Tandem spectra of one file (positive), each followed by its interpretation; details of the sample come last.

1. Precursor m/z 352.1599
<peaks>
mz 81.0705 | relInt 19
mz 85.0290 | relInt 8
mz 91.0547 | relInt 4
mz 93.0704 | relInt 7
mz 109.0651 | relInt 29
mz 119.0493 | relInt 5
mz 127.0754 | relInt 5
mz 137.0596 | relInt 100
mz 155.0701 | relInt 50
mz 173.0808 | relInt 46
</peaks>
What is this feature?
Likely formula C14H22O9 ([M+NH4]+, ion C14H26NO9+). Energy setting: 27.5.
Assigned peaks: 81.0705 = C6H9+ | 85.0290 = C4H5O2+ | 91.0547 = C7H7+ | 93.0704 = C7H9+ | 109.0651 = C7H9O+ | 119.0493 = C8H7O+ | 127.0754 = C7H11O2+ | 137.0596 = C8H9O2+ | 155.0701 = C8H11O3+ (loss of C6H15NO6) | 173.0808 = C8H13O4+ (loss of C6H13NO5)

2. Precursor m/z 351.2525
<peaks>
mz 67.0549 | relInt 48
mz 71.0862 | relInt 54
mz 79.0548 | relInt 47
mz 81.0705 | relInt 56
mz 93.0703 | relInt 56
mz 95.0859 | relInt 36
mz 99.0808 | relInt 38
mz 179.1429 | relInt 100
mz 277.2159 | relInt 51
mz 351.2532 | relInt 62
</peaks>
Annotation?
Composition C21H35O4+; not identified further. Energy setting: 27.5.
Assigned peaks: 67.0549 = C5H7+ | 71.0862 = C5H11+ | 79.0548 = C6H7+ | 81.0705 = C6H9+ | 93.0703 = C7H9+ | 95.0859 = C7H11+ | 99.0808 = C6H11O+ | 179.1429 = C12H19O+ (loss of C9H16O3) | 277.2159 = C18H29O2+ (loss of C3H6O2) | 351.2532 = C21H35O4+ (precursor)

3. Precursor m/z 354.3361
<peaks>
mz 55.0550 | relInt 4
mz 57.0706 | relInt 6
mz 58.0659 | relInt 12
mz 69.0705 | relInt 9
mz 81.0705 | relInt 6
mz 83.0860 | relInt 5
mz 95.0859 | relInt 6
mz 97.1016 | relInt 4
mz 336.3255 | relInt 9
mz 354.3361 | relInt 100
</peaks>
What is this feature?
Likely formula C22H43NO2 ([M+H]+, ion C22H44NO2+). Energy setting: 27.5.
Assigned peaks: 55.0550 = C4H7+ | 57.0706 = C4H9+ | 58.0659 = C3H8N+ | 69.0705 = C5H9+ | 81.0705 = C6H9+ | 83.0860 = C6H11+ | 95.0859 = C7H11+ | 97.1016 = C7H13+ | 336.3255 = C22H42NO+ (loss of H2O) | 354.3361 = C22H44NO2+ (precursor)

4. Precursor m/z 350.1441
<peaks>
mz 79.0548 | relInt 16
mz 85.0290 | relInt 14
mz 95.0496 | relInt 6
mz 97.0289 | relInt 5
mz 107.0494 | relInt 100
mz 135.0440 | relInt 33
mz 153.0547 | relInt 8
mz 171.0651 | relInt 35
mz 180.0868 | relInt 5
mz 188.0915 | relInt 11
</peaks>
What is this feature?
Likely formula C14H20O9 ([M+NH4]+, ion C14H24NO9+). Class: Organooxygen compounds. Energy setting: 27.5.
Assigned peaks: 79.0548 = C6H7+ | 85.0290 = C4H5O2+ | 95.0496 = C6H7O+ | 97.0289 = C5H5O2+ | 107.0494 = C7H7O+ | 135.0440 = C8H7O2+ | 153.0547 = C8H9O3+ (loss of C6H15NO6) | 171.0651 = C8H11O4+ (loss of C6H13NO5) | 180.0868 = C6H14NO5+ (loss of C8H10O4) | 188.0915 = C8H14NO4+ (loss of C6H10O5)
Ranked candidates for C14H20O9 [M+NH4]+: 0.19 Unedoside, OCC1OC(OC2OC=CC3C(O)C4OC4C23)C(O)C(O)C1O | 0.12 OCC1OC(OC2OC=CC3C4OC4C(O)C23)C(O)C(O)C1O | 0.05 OCCc1ccc(O)c(O)c1OC1OC(CO)C(O)C(O)C1O | 0.64 not listed

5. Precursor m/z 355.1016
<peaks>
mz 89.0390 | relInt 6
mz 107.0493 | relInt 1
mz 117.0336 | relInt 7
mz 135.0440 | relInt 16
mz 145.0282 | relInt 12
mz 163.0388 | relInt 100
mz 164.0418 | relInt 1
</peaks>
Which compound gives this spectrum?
Level 2: Chlorogenic Acid | C16H18O9 | [M+H]+ | c1c(C=CC(=O)OC2CC(O)(C(=O)O)CC(O)C2O)ccc(O)c1O Could also be Cryptochlorogenic acid (O=C(C=Cc1ccc(O)c(O)c1)OC1C(O)CC(O)(C(=O)O)CC1O). Class: Organic oxygen compounds > Organooxygen compounds. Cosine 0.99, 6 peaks. Energy setting: 27.5.
Assigned peaks: 89.0390 = C7H5+ | 107.0493 = C7H7O+ | 117.0336 = C8H5O+ | 135.0440 = C8H7O2+ | 145.0282 = C9H5O2+ | 163.0388 = C9H7O3+ (loss of C7H12O6)

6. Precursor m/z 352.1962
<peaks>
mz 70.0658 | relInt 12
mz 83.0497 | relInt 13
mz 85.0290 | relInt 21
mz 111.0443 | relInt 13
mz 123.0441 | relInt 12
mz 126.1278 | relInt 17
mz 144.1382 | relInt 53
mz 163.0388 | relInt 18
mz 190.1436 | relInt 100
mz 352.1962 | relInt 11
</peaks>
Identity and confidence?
Likely formula C15H29NO8 ([M+H]+, ion C15H30NO8+). Energy setting: 27.5.
Assigned peaks: 70.0658 = C4H8N+ | 83.0497 = C5H7O+ | 85.0290 = C4H5O2+ | 111.0443 = C6H7O2+ | 123.0441 = C7H7O2+ | 126.1278 = C8H16N+ | 144.1382 = C8H18NO+ | 163.0388 = C9H7O3+ (loss of C6H23NO5) | 190.1436 = C9H20NO3+ (loss of C6H10O5) | 352.1962 = C15H30NO8+ (precursor)

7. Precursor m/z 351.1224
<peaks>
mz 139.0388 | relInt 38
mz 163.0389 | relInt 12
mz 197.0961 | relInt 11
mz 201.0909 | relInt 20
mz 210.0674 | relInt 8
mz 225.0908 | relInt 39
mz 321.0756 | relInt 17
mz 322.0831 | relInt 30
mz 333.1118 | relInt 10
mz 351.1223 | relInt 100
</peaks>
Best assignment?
Composition C21H19O5+; not identified further. Energy setting: 27.5.
Assigned peaks: 139.0388 = C7H7O3+ | 163.0389 = C9H7O3+ (loss of C12H12O2) | 197.0961 = C14H13O+ (loss of C7H6O4) | 201.0909 = C13H13O2+ (loss of C8H6O3) | 210.0674 = C14H10O2+• | 225.0908 = C15H13O2+ (loss of C6H6O3) | 321.0756 = C19H13O5+ (loss of C2H6) | 322.0831 = C19H14O5+• | 333.1118 = C21H17O4+ (loss of H2O) | 351.1223 = C21H19O5+ (precursor)

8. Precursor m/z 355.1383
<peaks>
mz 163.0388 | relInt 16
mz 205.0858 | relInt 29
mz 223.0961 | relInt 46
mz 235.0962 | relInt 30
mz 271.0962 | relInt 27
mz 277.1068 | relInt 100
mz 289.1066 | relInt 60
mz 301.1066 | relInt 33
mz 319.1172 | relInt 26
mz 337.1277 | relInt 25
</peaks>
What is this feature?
Composition C17H23O8+; not identified further. Energy setting: 27.5.
Assigned peaks: 163.0388 = C9H7O3+ (loss of C8H16O5) | 205.0858 = C12H13O3+ (loss of C5H10O5) | 223.0961 = C12H15O4+ (loss of C5H8O4) | 235.0962 = C13H15O4+ (loss of C4H8O4) | 271.0962 = C16H15O4+ (loss of CH8O4) | 277.1068 = C15H17O5+ (loss of C2H6O3) | 289.1066 = C16H17O5+ (loss of CH6O3) | 301.1066 = C17H17O5+ (loss of 3 H2O) | 319.1172 = C17H19O6+ (loss of 2 H2O) | 337.1277 = C17H21O7+ (loss of H2O)

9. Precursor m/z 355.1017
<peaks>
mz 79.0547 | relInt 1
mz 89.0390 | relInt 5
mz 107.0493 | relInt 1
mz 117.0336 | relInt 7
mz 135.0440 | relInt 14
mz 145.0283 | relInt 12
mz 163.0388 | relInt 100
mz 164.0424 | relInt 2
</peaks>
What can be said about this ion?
[M+H]+ of Chlorogenic Acid (C16H18O9); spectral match. c1cc(C=CC(=O)OC2CC(O)(C(=O)O)CC(O)C2O)cc(O)c1O Alternative with the same formula: Cryptochlorogenic acid (O=C(C=Cc1ccc(O)c(O)c1)OC1C(O)CC(O)(C(=O)O)CC1O). (Organic oxygen compounds / Organooxygen compounds). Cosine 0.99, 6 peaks. Energy setting: 27.5.
Assigned peaks: 79.0547 = C6H7+ | 89.0390 = C7H5+ | 107.0493 = C7H7O+ | 117.0336 = C8H5O+ | 135.0440 = C8H7O2+ | 145.0283 = C9H5O2+ | 163.0388 = C9H7O3+ (loss of C7H12O6)

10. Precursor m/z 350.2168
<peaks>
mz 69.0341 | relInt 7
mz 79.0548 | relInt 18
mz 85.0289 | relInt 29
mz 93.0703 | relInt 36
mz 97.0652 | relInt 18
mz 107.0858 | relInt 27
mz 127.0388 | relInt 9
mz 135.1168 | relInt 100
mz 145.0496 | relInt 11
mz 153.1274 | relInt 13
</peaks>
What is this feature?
Likely formula C16H28O7 ([M+NH4]+, ion C16H32NO7+). Energy setting: 27.5.
Assigned peaks: 69.0341 = C4H5O+ | 79.0548 = C6H7+ | 85.0289 = C4H5O2+ | 93.0703 = C7H9+ | 97.0652 = C6H9O+ | 107.0858 = C8H11+ | 127.0388 = C6H7O3+ | 135.1168 = C10H15+ | 145.0496 = C6H9O4+ | 153.1274 = C10H17O+ (loss of C6H15NO6)
Ranked candidates for C16H28O7 [M+NH4]+: 0.05 CC(C)C1(OC2OC(CO)C(O)C(O)C2O)CC=C(CO)CC1 | 0.05 CC(C)=CCC(O)C(C)=CCOC1OC(CO)C(O)C(O)C1O | 0.90 not listed

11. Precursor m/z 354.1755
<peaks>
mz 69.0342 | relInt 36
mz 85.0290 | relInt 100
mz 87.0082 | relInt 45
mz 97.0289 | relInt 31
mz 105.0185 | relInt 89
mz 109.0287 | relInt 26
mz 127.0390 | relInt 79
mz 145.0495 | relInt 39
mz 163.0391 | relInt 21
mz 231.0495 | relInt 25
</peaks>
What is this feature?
Likely formula C14H24O9 ([M+NH4]+, ion C14H28NO9+). Class: Fatty Acyls. Energy setting: 27.5.
Assigned peaks: 69.0342 = C4H5O+ | 85.0290 = C4H5O2+ | 87.0082 = C3H3O3+ | 97.0289 = C5H5O2+ | 105.0185 = C3H5O4+ | 109.0287 = C6H5O2+ | 127.0390 = C6H7O3+ | 145.0495 = C6H9O4+ | 163.0391 = C9H7O3+ (loss of C5H21NO6)
Ranked candidates for C14H24O9 [M+NH4]+: 0.07 CC(C)CCOC1OC(COC(=O)CC(=O)O)C(O)C(O)C1O (in silico) | 0.05 CCCCCOC1OC(COC(=O)CC(=O)O)C(O)C(O)C1O (in silico) | 0.88 not listed

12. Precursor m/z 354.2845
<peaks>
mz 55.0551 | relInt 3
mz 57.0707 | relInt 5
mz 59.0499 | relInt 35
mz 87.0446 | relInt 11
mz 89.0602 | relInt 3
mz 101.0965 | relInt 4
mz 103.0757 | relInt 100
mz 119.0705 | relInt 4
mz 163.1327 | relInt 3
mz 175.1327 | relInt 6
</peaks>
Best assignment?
Likely formula C17H36O6 ([M+NH4]+, ion C17H40NO6+). Class: Organooxygen compounds. Energy setting: 27.5.
Assigned peaks: 57.0707 = C4H9+ | 59.0499 = C3H7O+ | 87.0446 = C4H7O2+ | 103.0757 = C5H11O2+ | 175.1327 = C9H19O3+ (loss of C8H21NO3)
Ranked candidates for C17H36O6 [M+NH4]+: 0.42 CCCCOCCOCCOCOCCOCCOCCCC | 0.58 not listed

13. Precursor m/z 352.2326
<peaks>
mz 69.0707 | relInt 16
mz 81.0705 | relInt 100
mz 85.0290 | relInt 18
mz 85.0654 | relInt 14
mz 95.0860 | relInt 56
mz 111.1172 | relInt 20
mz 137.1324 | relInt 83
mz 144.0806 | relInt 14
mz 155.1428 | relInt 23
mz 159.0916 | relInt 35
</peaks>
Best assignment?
Likely formula C16H30O7 ([M+NH4]+, ion C16H34NO7+). Energy setting: 27.5.
Assigned peaks: 69.0707 = C5H9+ | 81.0705 = C6H9+ | 85.0290 = C4H5O2+ | 85.0654 = C5H9O+ | 95.0860 = C7H11+ | 111.1172 = C8H15+ | 137.1324 = C10H17+ | 155.1428 = C10H19O+ (loss of C6H15NO6)

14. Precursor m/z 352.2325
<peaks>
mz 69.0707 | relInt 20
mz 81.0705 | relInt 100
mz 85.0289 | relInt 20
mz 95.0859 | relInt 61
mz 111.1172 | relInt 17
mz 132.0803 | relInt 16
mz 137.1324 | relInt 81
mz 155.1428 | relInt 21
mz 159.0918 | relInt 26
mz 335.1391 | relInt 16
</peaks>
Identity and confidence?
Likely formula C16H30O7 ([M+NH4]+, ion C16H34NO7+). Energy setting: 27.5.
Assigned peaks: 69.0707 = C5H9+ | 81.0705 = C6H9+ | 85.0289 = C4H5O2+ | 95.0859 = C7H11+ | 111.1172 = C8H15+ | 137.1324 = C10H17+ | 155.1428 = C10H19O+ (loss of C6H15NO6)

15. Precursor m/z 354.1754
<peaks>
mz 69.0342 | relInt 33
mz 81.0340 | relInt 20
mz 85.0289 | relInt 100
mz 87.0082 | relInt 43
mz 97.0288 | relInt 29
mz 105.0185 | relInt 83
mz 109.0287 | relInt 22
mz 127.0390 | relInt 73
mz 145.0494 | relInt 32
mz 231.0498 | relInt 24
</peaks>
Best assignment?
Likely formula C14H24O9 ([M+NH4]+, ion C14H28NO9+). Class: Fatty Acyls. Energy setting: 27.5.
Assigned peaks: 69.0342 = C4H5O+ | 81.0340 = C5H5O+ | 85.0289 = C4H5O2+ | 87.0082 = C3H3O3+ | 97.0288 = C5H5O2+ | 105.0185 = C3H5O4+ | 109.0287 = C6H5O2+ | 127.0390 = C6H7O3+ | 145.0494 = C6H9O4+
Ranked candidates for C14H24O9 [M+NH4]+: 0.07 CC(C)CCOC1OC(COC(=O)CC(=O)O)C(O)C(O)C1O (in silico) | 0.05 CCCCCOC1OC(COC(=O)CC(=O)O)C(O)C(O)C1O (in silico) | 0.88 not listed

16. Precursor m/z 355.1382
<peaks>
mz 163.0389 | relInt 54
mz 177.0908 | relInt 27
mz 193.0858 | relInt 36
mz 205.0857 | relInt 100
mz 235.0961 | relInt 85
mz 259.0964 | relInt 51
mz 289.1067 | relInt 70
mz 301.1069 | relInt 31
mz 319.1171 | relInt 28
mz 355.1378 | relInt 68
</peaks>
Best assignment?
Likely formula C17H22O8 ([M+H]+, ion C17H23O8+). Energy setting: 27.5.
Assigned peaks: 163.0389 = C9H7O3+ (loss of C8H16O5) | 177.0908 = C11H13O2+ (loss of C6H10O6) | 193.0858 = C11H13O3+ (loss of C6H10O5) | 205.0857 = C12H13O3+ (loss of C5H10O5) | 235.0961 = C13H15O4+ (loss of C4H8O4) | 259.0964 = C15H15O4+ (loss of C2H8O4) | 289.1067 = C16H17O5+ (loss of CH6O3) | 301.1069 = C17H17O5+ (loss of 3 H2O) | 319.1171 = C17H19O6+ (loss of 2 H2O) | 355.1378 = C17H23O8+ (precursor)

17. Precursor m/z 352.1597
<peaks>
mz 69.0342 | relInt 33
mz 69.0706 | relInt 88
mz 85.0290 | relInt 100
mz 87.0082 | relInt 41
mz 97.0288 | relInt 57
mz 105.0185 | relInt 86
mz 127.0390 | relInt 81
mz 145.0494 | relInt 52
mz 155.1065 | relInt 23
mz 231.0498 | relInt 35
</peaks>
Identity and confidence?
Likely formula C14H22O9 ([M+NH4]+, ion C14H26NO9+). Energy setting: 27.5.
Assigned peaks: 69.0342 = C4H5O+ | 69.0706 = C5H9+ | 85.0290 = C4H5O2+ | 87.0082 = C3H3O3+ | 97.0288 = C5H5O2+ | 105.0185 = C3H5O4+ | 127.0390 = C6H7O3+ | 145.0494 = C6H9O4+ | 155.1065 = C9H15O2+ (loss of C5H11NO7)
Ranked candidates for C14H22O9 [M+NH4]+: 0.10 CC(C)=CCOC1OC(COC(=O)CC(=O)O)C(O)C(O)C1O (in silico) | 0.04 C=CC(C)(C)OC1OC(COC(=O)CC(=O)O)C(O)C(O)C1O (in silico) | 0.86 not listed

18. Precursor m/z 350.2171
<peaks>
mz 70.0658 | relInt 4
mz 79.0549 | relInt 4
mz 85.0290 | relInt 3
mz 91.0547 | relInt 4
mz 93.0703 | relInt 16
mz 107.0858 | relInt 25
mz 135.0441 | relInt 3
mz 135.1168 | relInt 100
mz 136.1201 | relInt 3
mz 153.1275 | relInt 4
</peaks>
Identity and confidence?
Likely formula C16H28O7 ([M+NH4]+, ion C16H32NO7+). Energy setting: 27.5.
Assigned peaks: 79.0549 = C6H7+ | 91.0547 = C7H7+ | 93.0703 = C7H9+ | 107.0858 = C8H11+ | 135.1168 = C10H15+

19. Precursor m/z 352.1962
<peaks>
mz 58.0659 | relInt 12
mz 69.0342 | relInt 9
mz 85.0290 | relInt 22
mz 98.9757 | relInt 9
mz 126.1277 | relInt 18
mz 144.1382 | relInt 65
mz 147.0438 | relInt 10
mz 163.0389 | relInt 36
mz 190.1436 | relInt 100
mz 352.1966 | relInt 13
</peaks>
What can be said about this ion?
Likely formula C15H29NO8 ([M+H]+, ion C15H30NO8+). Energy setting: 27.5.
Assigned peaks: 58.0659 = C3H8N+ | 69.0342 = C4H5O+ | 85.0290 = C4H5O2+ | 126.1277 = C8H16N+ | 144.1382 = C8H18NO+ | 147.0438 = C9H7O2+ | 163.0389 = C9H7O3+ (loss of C6H23NO5) | 190.1436 = C9H20NO3+ (loss of C6H10O5) | 352.1966 = C15H30NO8+ (precursor)

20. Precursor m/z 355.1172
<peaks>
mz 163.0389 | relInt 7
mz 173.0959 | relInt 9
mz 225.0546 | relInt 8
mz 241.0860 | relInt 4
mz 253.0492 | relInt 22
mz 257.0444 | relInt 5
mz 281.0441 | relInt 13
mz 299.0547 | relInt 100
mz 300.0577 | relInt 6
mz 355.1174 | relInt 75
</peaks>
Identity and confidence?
Likely formula C20H18O6 ([M+H]+, ion C20H19O6+). Energy setting: 27.5.
Assigned peaks: 163.0389 = C9H7O3+ (loss of C11H12O3) | 173.0959 = C12H13O+ (loss of C8H6O5) | 225.0546 = C14H9O3+ (loss of C6H10O3) | 241.0860 = C15H13O3+ (loss of C5H6O3) | 253.0492 = C15H9O4+ (loss of C5H10O2) | 257.0444 = C14H9O5+ (loss of C6H10O) | 281.0441 = C16H9O5+ (loss of C4H10O) | 299.0547 = C16H11O6+ (loss of C4H8) | 355.1174 = C20H19O6+ (precursor)
Ranked candidates for C20H18O6 [M+H]+: 0.14 Licoisoflavone A, CC(C)=CCc1c(O)ccc(-c2coc3cc(O)cc(O)c3c2=O)c1O | 0.04 Gancaonin L, CC(C)=CCc1c(O)cc(O)c2c(=O)c(-c3ccc(O)c(O)c3)coc12 | 0.03 Luteone, CC(C)=CCc1c(O)cc2occ(-c3ccc(O)cc3O)c(=O)c2c1O | 0.79 not listed

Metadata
Organism listed for the study: Hypericum longistylum
Instrument: Q Exactive
Dataset: Reference metabolome of Hypericum longistylum, several tissues, redundant spectra removed
